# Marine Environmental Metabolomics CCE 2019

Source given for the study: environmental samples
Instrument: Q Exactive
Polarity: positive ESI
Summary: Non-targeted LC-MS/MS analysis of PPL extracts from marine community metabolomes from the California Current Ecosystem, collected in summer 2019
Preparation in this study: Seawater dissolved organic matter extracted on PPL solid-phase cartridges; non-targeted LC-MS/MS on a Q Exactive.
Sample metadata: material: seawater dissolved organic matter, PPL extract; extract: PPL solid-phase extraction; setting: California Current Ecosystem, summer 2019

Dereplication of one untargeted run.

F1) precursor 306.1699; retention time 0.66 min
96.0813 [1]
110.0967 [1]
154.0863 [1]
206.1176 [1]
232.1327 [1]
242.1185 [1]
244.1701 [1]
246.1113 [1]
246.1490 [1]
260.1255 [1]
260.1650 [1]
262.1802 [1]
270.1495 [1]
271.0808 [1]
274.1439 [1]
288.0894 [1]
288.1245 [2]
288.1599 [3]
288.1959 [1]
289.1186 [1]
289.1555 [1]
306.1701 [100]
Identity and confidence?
The ion is C17H24NO4+. Estimated probability 0.99.
Assigned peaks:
- 96.0813 C6H10N+
- 110.0967 C7H12N+ (loss of C10H12O4)
- 154.0863 C8H12NO2+ (loss of C9H12O2)
- 206.1176 C12H16NO2+ (loss of C5H8O2)
- 242.1185 C15H16NO2+ (loss of C2H8O2)
- 244.1701 C16H22NO+ (loss of CH2O3)
- 246.1490 C15H20NO2+ (loss of C2H4O2)
- 260.1650 C16H22NO2+ (loss of CH2O2)
- 262.1802 C16H24NO2+ (loss of CO2)
- 270.1495 C17H20NO2+ (loss of 2 H2O)
- 274.1439 C16H20NO3+ (loss of CH4O)
- 288.1599 C17H22NO3+ (loss of H2O)
- 306.1701 precursor

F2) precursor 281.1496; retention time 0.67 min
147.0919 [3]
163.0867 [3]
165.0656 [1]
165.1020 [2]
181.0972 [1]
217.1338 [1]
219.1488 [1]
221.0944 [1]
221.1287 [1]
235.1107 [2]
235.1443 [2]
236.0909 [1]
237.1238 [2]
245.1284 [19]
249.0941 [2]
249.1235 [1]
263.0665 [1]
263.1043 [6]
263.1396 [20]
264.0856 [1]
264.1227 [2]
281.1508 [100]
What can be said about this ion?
The ion is C14H21N2O4+. Estimated probability 0.99.
Assigned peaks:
- 147.0919 C9H11N2+ (loss of C5H10O4)
- 163.0867 C9H11N2O+ (loss of C5H10O3)
- 165.0656 C8H9N2O2+ (loss of C6H12O2)
- 165.1020 C9H13N2O+ (loss of C5H8O3)
- 181.0972 C9H13N2O2+ (loss of C5H8O2)
- 217.1338 C13H17N2O+ (loss of CH2O2 + H2O)
- 221.1287 C12H17N2O2+ (loss of C2H4O2)
- 235.1443 C13H19N2O2+ (loss of CH2O2)
- 237.1238 C12H17N2O3+ (loss of C2H4O)
- 245.1284 C14H17N2O2+ (loss of 2 H2O)
- 249.1235 C13H17N2O3+ (loss of CH4O)
- 263.1396 C14H19N2O3+ (loss of H2O)
- 281.1508 precursor

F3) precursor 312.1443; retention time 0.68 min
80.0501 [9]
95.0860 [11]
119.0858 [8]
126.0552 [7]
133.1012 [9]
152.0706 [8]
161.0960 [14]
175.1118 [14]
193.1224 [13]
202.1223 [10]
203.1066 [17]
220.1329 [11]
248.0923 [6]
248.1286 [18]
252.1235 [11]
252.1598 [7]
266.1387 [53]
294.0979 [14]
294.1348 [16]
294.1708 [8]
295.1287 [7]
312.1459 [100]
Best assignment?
Ion C15H22NO6+, likely [M+H]+ of C15H21NO6; structure open. Estimated probability 0.98.
Assigned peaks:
- 80.0501 C5H6N+
- 95.0860 C7H11+
- 119.0858 C9H11+ (loss of C6H11NO6)
- 126.0552 C6H8NO2+ (loss of C9H14O4)
- 152.0706 C8H10NO2+ (loss of C7H12O4)
- 161.0960 C11H13O+ (loss of C4H9NO5)
- 175.1118 C12H15O+ (loss of C3H7NO5)
- 193.1224 C12H17O2+ (loss of C3H5NO4)
- 202.1223 C13H16NO+ (loss of C2H6O5)
- 203.1066 C13H15O2+ (loss of C2H7NO4)
- 220.1329 C13H18NO2+ (loss of C2H4O4)
- 248.0923 C13H14NO4+ (loss of C2H8O2)
- 248.1286 C14H18NO3+ (loss of CH2O2 + H2O)
- 252.1235 C13H18NO4+ (loss of C2H4O2)
- 266.1387 C14H20NO4+ (loss of CH2O2)
- 294.1348 C15H20NO5+ (loss of H2O)
- 312.1459 precursor
Candidates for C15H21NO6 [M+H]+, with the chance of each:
- Domoic acid, CC(=CC=CC(C)C(=O)O)C1CNC(C(=O)O)C1CC(=O)O (0.11)
- not listed (0.89)

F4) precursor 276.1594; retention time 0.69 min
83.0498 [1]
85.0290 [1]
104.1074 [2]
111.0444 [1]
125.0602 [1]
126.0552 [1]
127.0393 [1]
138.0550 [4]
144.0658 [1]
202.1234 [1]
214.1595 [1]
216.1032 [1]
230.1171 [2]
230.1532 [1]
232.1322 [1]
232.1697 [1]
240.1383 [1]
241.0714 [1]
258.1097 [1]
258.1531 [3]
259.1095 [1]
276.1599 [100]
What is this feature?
The ion is C16H22NO3+. Estimated probability 0.95.
Assigned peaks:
- 83.0498 C5H7O+ (loss of C11H15NO2)
- 85.0290 C4H5O2+ (loss of C12H17NO)
- 104.1074 C5H14NO+ (loss of C11H8O2)
- 111.0444 C6H7O2+ (loss of C10H15NO)
- 125.0602 C7H9O2+ (loss of C9H13NO)
- 126.0552 C6H8NO2+ (loss of C10H14O)
- 127.0393 C6H7O3+ (loss of C10H15N)
- 138.0550 C7H8NO2+ (loss of C9H14O)
- 144.0658 C6H10NO3+ (loss of C10H12)
- 202.1234 C13H16NO+ (loss of C3H6O2)
- 214.1595 C15H20N+ (loss of CH2O3)
- 216.1032 C13H14NO2+ (loss of C3H8O)
- 232.1697 C15H22NO+ (loss of CO2)
- 240.1383 C16H18NO+ (loss of 2 H2O)
- 276.1599 precursor

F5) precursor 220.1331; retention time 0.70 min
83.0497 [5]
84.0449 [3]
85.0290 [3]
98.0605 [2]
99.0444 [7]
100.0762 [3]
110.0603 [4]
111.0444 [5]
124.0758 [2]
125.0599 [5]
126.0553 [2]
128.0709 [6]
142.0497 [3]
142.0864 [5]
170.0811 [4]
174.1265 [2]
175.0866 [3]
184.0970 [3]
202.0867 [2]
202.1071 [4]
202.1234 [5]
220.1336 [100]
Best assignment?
The ion is C13H18NO2+. Estimated probability 1.00.
Assigned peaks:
- 83.0497 C5H7O+ (loss of C8H11NO)
- 84.0449 C4H6NO+ (loss of C9H12O)
- 85.0290 C4H5O2+ (loss of C9H13N)
- 98.0605 C5H8NO+ (loss of C8H10O)
- 99.0444 C5H7O2+ (loss of C8H11N)
- 100.0762 C5H10NO+ (loss of C8H8O)
- 110.0603 C6H8NO+ (loss of C7H10O)
- 111.0444 C6H7O2+ (loss of C7H11N)
- 124.0758 C7H10NO+ (loss of C6H8O)
- 125.0599 C7H9O2+ (loss of C6H9N)
- 126.0553 C6H8NO2+ (loss of C7H10)
- 128.0709 C6H10NO2+ (loss of C7H8)
- 142.0864 C7H12NO2+ (loss of C6H6)
- 202.1234 C13H16NO+ (loss of H2O)
- 220.1336 precursor

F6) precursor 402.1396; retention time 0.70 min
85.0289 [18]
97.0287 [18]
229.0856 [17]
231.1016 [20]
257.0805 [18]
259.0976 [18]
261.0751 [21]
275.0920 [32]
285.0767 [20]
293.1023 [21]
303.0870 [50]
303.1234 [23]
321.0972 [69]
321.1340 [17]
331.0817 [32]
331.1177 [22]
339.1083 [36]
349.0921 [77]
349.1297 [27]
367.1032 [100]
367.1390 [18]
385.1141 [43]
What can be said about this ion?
Ion C17H24NO10+, likely [M+NH4]+ of C17H20O10; structure open. Estimated probability 0.98.
Assigned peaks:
- 85.0289 C4H5O2+
- 97.0287 C5H5O2+
- 231.1016 C14H15O3+ (loss of C3H9NO7)
- 259.0976 C15H15O4+ (loss of C2H9NO6)
- 275.0920 C15H15O5+ (loss of C2H9NO5)
- 285.0767 C16H13O5+ (loss of CH11NO5)
- 293.1023 C15H17O6+ (loss of C2H7NO4)
- 303.0870 C16H15O6+ (loss of CH9NO4)
- 321.0972 C16H17O7+ (loss of CH7NO3)
- 331.0817 C17H15O7+ (loss of H9NO3)
- 339.1083 C16H19O8+ (loss of CH5NO2)
- 349.0921 C17H17O8+ (loss of 2 H2O + NH3)
- 367.1032 C17H19O9+ (loss of H2O + NH3)
- 385.1141 C17H21O10+ (loss of NH3)

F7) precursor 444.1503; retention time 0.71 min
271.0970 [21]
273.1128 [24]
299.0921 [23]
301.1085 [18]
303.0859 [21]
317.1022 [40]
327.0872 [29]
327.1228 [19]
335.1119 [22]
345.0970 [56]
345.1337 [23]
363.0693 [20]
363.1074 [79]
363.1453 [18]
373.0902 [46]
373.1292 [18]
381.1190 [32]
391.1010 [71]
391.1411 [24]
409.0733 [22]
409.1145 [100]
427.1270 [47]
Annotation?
Ion C19H26NO11+, likely [M+NH4]+ of C19H22O11; structure open. Estimated probability 0.97.
Assigned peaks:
- 271.0970 C16H15O4+ (loss of C3H11NO7)
- 273.1128 C16H17O4+ (loss of C3H9NO7)
- 299.0921 C17H15O5+ (loss of C2H11NO6)
- 301.1085 C17H17O5+ (loss of C2H9NO6)
- 317.1022 C17H17O6+ (loss of C2H9NO5)
- 327.0872 C18H15O6+ (loss of CH11NO5)
- 345.0970 C18H17O7+ (loss of CH9NO4)
- 363.1074 C18H19O8+ (loss of CH7NO3)
- 381.1190 C18H21O9+ (loss of CH5NO2)
- 409.1145 C19H21O10+ (loss of H2O + NH3)

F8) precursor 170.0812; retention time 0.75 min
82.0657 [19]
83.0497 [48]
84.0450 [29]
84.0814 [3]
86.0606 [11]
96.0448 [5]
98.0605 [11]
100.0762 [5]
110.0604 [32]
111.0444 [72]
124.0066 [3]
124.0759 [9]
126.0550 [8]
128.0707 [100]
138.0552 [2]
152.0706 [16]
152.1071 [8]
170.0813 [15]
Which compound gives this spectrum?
The ion is C8H12NO3+. Estimated probability 1.00.
Assigned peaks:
- 82.0657 C5H8N+ (loss of C3H4O3)
- 83.0497 C5H7O+ (loss of C3H5NO2)
- 84.0450 C4H6NO+ (loss of C4H6O2)
- 86.0606 C4H8NO+ (loss of C4H4O2)
- 96.0448 C5H6NO+ (loss of C3H6O2)
- 98.0605 C5H8NO+ (loss of C3H4O2)
- 100.0762 C5H10NO+ (loss of C3H2O2)
- 110.0604 C6H8NO+ (loss of C2H4O2)
- 111.0444 C6H7O2+ (loss of C2H5NO)
- 124.0759 C7H10NO+ (loss of CH2O2)
- 126.0550 C6H8NO2+ (loss of C2H4O)
- 128.0707 C6H10NO2+ (loss of C2H2O)
- 152.0706 C8H10NO2+ (loss of H2O)
- 170.0813 precursor
